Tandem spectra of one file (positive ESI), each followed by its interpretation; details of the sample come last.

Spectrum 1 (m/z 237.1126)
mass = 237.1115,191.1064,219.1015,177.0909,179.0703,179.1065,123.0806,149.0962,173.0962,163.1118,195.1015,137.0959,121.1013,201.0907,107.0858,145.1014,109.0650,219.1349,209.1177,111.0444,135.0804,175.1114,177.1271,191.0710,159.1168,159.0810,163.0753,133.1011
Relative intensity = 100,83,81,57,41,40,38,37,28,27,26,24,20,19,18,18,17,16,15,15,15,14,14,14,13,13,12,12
ann = C13H17O4+ (precursor),C12H15O2+ (loss of CH2O2),C13H15O3+ (loss of H2O),C11H13O2+ (loss of C2H4O2),C10H11O3+ (loss of C3H6O),C11H15O2+ (loss of C2H2O2),C8H11O+ (loss of C5H6O3),C10H13O+ (loss of C3H4O3),C12H13O+ (loss of CH2O2 + H2O),C11H15O+ (loss of C2H2O3),C11H15O3+ (loss of C2H2O),C9H13O+ (loss of C4H4O3),C9H13+ (loss of C4H4O4),C13H13O2+ (loss of 2 H2O),C8H11+ (loss of C5H6O4),C11H13+ (loss of C2H4O4),C7H9O+ (loss of C6H8O3),-,C12H17O3+ (loss of CO),C6H7O2+ (loss of C7H10O2),C9H11O+ (loss of C4H6O3),C12H15O+ (loss of CH2O3),-,C11H11O3+ (loss of C2H6O),C12H15+ (loss of CH2O4),C11H11O+ (loss of C2H6O3),C10H11O2+ (loss of C3H6O2),C10H13+ (loss of C3H4O4)
-> Ion formula C13H17O4+; adduct and structure open. Confidence 1.00. Eluted at 3.9 min.

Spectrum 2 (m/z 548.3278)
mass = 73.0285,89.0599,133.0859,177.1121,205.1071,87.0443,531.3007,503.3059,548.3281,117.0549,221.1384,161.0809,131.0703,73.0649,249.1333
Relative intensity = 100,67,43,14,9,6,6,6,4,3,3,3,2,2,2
ann = C3H5O2+,C4H9O2+,C6H13O3+,C8H17O4+,C9H17O5+,C4H7O2+,C23H47O13+ (loss of NH3),C22H47O12+ (loss of CH3NO),C23H50NO13+ (precursor),-,-,-,-,-,-
-> Ion C23H50NO13+, likely [M+NH4]+ of C23H46O13; structure open. Likely class: Carboxylic acids and derivatives. Confidence 0.88. Eluted at 3.8 min.
Ranked candidates for C23H46O13 [M+NH4]+: O=COCCOCCOCCOCCOCCOCCOCCOCCOCCOCCOCCO (in silico) (0.20); other (0.80)

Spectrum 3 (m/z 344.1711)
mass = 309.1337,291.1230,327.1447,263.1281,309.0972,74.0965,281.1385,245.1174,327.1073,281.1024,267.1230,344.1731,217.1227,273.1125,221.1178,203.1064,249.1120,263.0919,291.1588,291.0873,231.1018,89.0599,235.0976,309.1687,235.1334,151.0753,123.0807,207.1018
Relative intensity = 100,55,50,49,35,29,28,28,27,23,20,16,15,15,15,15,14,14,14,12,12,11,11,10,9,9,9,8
ann = C16H21O6+ (loss of H2O + NH3),C16H19O5+ (loss of 2 H2O + NH3),C16H23O7+ (loss of NH3),C15H19O4+ (loss of CH7NO3),-,-,C15H21O5+ (loss of CH5NO2),C15H17O3+ (loss of CH9NO4),-,C14H17O6+ (loss of C2H9NO),C14H19O5+ (loss of C2H7NO2),C16H26NO7+ (precursor),C14H17O2+ (loss of C2H9NO5),C16H17O4+ (loss of H9NO3),C13H17O3+ (loss of C3H9NO4),C13H15O2+ (loss of C3H11NO5),C14H17O4+ (loss of C2H9NO3),C14H15O5+ (loss of C2H11NO2),-,-,C14H15O3+ (loss of C2H11NO4),C4H9O2+,C13H15O4+ (loss of C3H11NO3),-,C14H19O3+ (loss of C2H7NO4),C9H11O2+ (loss of C7H15NO5),C8H11O+,C12H15O3+ (loss of C4H11NO4)
-> Ion formula C16H26NO7+; adduct and structure open. Confidence 1.00. Eluted at 3.8 min.

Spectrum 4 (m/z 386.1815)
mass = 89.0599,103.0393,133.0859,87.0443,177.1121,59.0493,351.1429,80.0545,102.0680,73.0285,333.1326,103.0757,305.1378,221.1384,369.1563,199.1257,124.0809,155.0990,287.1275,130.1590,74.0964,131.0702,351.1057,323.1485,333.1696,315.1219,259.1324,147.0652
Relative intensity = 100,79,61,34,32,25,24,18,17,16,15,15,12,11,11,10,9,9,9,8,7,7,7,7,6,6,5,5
ann = C4H9O2+,C4H7O3+,C6H13O3+,C4H7O2+,C8H17O4+,C3H7O+,C18H23O7+ (loss of H2O + NH3),-,-,C3H5O2+,C18H21O6+ (loss of 2 H2O + NH3),C5H11O2+,C17H21O5+ (loss of CH7NO3),C10H21O5+ (loss of C8H7NO3),C18H25O8+ (loss of NH3),-,-,-,C17H19O4+ (loss of CH9NO4),-,-,C6H11O3+,-,C17H23O6+ (loss of CH5NO2),-,C18H19O5+ (loss of H9NO3),C16H19O3+ (loss of C2H9NO5),C6H11O4+
-> Ion C18H28NO8+, likely [M+NH4]+ of C18H24O8; structure open. Confidence 0.96. Eluted at 3.8 min.

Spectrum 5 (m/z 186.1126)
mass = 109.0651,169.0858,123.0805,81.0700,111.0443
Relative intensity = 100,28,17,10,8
ann = C7H9O+ (loss of C2H7NO2),C9H13O3+ (loss of NH3),C8H11O+ (loss of CH5NO2),C6H9+ (loss of C3H7NO3),C6H7O2+ (loss of C3H9NO)
-> Ion C9H16NO3+, likely [M+NH4]+ of C9H12O3; structure open. Confidence 0.96. Eluted at 3.8 min.
Ranked candidates for C9H12O3 [M+NH4]+: 3-methyl-2-(3-oxobutyl)-2H-furan-5-one, CC(=O)CCC1OC(=O)C=C1C (0.08); 3,5-dimethyl-5-(2-oxopropyl)furan-2-one, CC(=O)CC1(C)C=C(C)C(=O)O1 (0.03); other (0.89)

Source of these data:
Study organism: Cyanobacteria
Mass spectrometer: Q Exactive
Preparation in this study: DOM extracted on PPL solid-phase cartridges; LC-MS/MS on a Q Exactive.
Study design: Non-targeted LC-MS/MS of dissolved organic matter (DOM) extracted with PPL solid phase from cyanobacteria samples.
Material: dissolved organic matter PPL extract
Extract: PPL solid phase extraction
Study: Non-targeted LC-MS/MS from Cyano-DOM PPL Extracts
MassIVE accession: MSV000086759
